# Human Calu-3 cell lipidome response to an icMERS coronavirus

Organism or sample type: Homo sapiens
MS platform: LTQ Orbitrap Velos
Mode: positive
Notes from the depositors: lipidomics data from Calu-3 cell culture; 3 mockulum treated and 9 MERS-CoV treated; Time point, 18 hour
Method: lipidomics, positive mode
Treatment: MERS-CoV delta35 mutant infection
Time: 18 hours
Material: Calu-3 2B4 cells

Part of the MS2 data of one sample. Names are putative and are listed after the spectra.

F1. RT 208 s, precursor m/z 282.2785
dominant [>70%]	282.2787 [precursor]
major [30-70%]	247.2418 [C18H31+ (H2O + NH3 lost)] 265.2524 [C18H33O+ (NH3 lost)]
minor [10-30%]	97.1008 [C7H13+] 135.1167 [C10H15+]
trace [<10%]	95.0852 [C7H11+] 97.0644 [C6H9O+] 100.0754 [C5H10NO+] 107.0852 [C8H11+] 109.1009 [C8H13+] 111.0803 [C7H11O+] 111.1166 [C8H15+] 114.0911 [C6H12NO+] 121.1010 [C9H13+] 123.1166 [C9H15+] 125.0959 [C8H13O+] 125.1323 [C9H17+] 128.1068 [C7H14NO+] 137.1323 [C10H17+] 139.1117 [C9H15O+] 142.1226 [C8H16NO+] 149.1324 [C11H17+] 151.1481 [C11H19+] 153.1274 [C10H17O+] 156.1381 [C9H18NO+] 163.1481 165.1638 [C12H21+] 167.1428 [C11H19O+] 170.1538 [C10H20NO+] 177.1636 181.1585 [C12H21O+] 184.1695 [C11H22NO+ (C7H14 lost)] 191.1793 198.1850 [C12H24NO+ (C6H12 lost)] 212.2007 [C13H26NO+ (C5H10 lost)] 226.2165 [C14H28NO+ (C4H8 lost)]
F2. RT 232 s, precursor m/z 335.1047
dominant [>70%]	217.0639 [C8H13N2O3S+] 335.1033 [precursor]
minor [10-30%]	220.0423 [C11H10NO2S+] 303.1407 317.0956 [C16H17N2O3S+ (H2O lost)]
trace [<10%]	91.0539 [C7H7+] 116.0702 [C5H10NO2+] 156.1376 160.0425 [C6H10NO2S+] 174.1483 176.0694 202.0310 203.0811 [C11H11N2O2+] 204.0336 278.2237 289.0998 [C15H17N2O2S+ (CH2O2 lost)] 316.2397
F3. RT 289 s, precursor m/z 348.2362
dominant [>70%]	156.1379 [C9H18NO+]
major [30-70%]	99.0435 [C5H7O2+] 113.0594 [C6H9O2+] 127.0748 [C7H11O2+] 167.1064 [C10H15O2+] 174.1485 [C9H20NO2+] 224.1256
minor [10-30%]	97.0643 [C6H9O+] 99.0798 [C6H11O+] 101.0589 [C5H9O2+] 107.0854 [C8H11+] 111.0799 [C7H11O+] 115.0758 [C6H11O2+] 121.1012 [C9H13+] 123.0803 [C8H11O+] 139.1116 [C9H15O+] 149.0961 [C10H13O+] 157.0849 [C8H13O3+] 157.1412 175.1498 220.1306 222.1097 251.1642 [C15H23O3+ (C2H11NO3 lost)] 260.1617 330.1986 331.2385
trace [<10%]	180.8439 197.7970 210.1102 241.9665 316.0869 330.2448 344.1620

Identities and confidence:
F1 (282.2785): C18H35NO, seen as [M+H]+: FA 18:1 amide. The chain is known only by its carbons and double bonds. Belongs to fatty acid amide.
F2 (335.1047): Tentative: Penicillin G (C16H18N2O4S, [M+H]+), CC1(C)SC2C(N=C(O)Cc3ccccc3)C(=O)N2C1C(=O)O, or a close isomer. Compound class: Organic acids and derivatives > Carboxylic acids and derivatives.
F3 (348.2362): The ion is C17H34NO6+.
